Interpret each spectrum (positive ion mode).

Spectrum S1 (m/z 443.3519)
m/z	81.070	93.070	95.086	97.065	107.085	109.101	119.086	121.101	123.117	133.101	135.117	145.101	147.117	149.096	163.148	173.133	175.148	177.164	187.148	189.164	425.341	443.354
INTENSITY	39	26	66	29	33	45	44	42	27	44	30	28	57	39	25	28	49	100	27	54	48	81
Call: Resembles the [M+H]+ spectrum of 22-Hydoxy-2-hopen-1-one (CC(C)(O)C1CCC2(C)C1CCC1(C)C2CCC2C3(C)C(=O)C=CC(C)(C)C3CCC21C, m/z 441.3727); the precursor differs by +O -CH2. (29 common, 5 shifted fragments) Formula C29H46O3, [M+H]+. Treat the relationship as a lead only. Retention 6.1 min.
Peak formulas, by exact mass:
443.354 precursor
425.341 C29H45O2+
189.164 C14H21+
187.148 C14H19+
177.164 C13H21+
175.148 C13H19+
173.133 C13H17+
163.148 C12H19+
149.096 C10H13O+
147.117 C11H15+
145.101 C11H13+
135.117 C10H15+
133.101 C10H13+
123.117 C9H15+
121.101 C9H13+
119.086 C9H11+
109.101 C8H13+
107.085 C8H11+
97.065 C6H9O+
95.086 C7H11+
93.070 C7H9+
81.070 C6H9+

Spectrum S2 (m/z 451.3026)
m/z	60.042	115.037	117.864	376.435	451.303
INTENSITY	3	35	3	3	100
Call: Ion formula C24H44NaO6+; adduct and structure open. Retention 6.2 min.
Peak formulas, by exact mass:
451.303 precursor
115.037 C3H8NaO3+
Structure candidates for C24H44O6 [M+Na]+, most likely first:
Triheptanoin, CCCCCCC(=O)OCC(COC(=O)CCCCCC)OC(=O)CCCCCC, p=0.34
Sorbitan monooleate, CCCCCCCCC=CCCCCCCCC(=O)OCC(O)C1OCC(O)C1O, p=0.07
Stearolac, CCCCCCCCCCCCCCCCCC(=O)OC(C)C(=O)OC(C)C(=O)O, p=0.04
none of these, p=0.55

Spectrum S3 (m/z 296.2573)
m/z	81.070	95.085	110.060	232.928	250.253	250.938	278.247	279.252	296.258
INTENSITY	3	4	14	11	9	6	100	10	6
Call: Ion formula C18H34NO2+; adduct and structure open. Retention 6.7 min.
Peak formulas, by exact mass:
296.258 precursor
278.247 C18H32NO+
250.253 C17H32N+
110.060 C6H8NO+
95.085 C7H11+

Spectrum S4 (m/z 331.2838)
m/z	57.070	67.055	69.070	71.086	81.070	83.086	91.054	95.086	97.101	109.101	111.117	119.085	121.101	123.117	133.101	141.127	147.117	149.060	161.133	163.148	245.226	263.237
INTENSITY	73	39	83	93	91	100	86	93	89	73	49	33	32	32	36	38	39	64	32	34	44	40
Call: Likely formula C19H38O4 ([M+H]+, ion C19H39O4+). Likely class: Fatty Acyls. Retention 6.8 min.
Peak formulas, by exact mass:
263.237 C18H31O+
245.226 C18H29+
163.148 C12H19+
161.133 C12H17+
147.117 C11H15+
141.127 C9H17O+
133.101 C10H13+
123.117 C9H15+
121.101 C9H13+
119.085 C9H11+
111.117 C8H15+
109.101 C8H13+
97.101 C7H13+
95.086 C7H11+
91.054 C7H7+
83.086 C6H11+
81.070 C6H9+
71.086 C5H11+
69.070 C5H9+
67.055 C5H7+
57.070 C4H9+
Structure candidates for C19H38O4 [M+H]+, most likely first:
9-hydroxy-10-methoxyoctadecanoic acid, CCCCCCCCC(OC)C(O)CCCCCCCC(=O)O, p=0.07
10-hydroxy-9-methoxyoctadecanoic acid, CCCCCCCCC(O)C(CCCCCCCC(=O)O)OC, p=0.05
methyl 9,10-dihydroxyoctadecanoate, CCCCCCCCC(O)C(O)CCCCCCCC(=O)OC, p=0.03
none of these, p=0.85

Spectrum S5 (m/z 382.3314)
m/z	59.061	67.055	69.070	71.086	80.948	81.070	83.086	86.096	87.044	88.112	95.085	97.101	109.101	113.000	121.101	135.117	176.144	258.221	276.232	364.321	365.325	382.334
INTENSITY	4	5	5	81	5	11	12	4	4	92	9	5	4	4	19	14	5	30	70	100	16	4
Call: Likely formula C23H43NO3 ([M+H]+, ion C23H44NO3+). Retention 6.9 min.
Peak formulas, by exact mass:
382.334 precursor
364.321 C23H42NO2+
176.144 C12H18N+
135.117 C10H15+
121.101 C9H13+
109.101 C8H13+
97.101 C7H13+
95.085 C7H11+
88.112 C5H14N+
87.044 C4H7O2+
83.086 C6H11+
81.070 C6H9+
71.086 C5H11+
69.070 C5H9+
67.055 C5H7+

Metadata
Sample origin: Mus musculus
Acquired on: Q Exactive
Preparation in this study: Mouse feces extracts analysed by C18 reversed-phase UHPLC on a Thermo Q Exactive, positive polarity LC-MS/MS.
Sample metadata: material: feces; genotype: Fpr1 knockout; medium: normal chow diet
Project: SEED - Fpr1
MassIVE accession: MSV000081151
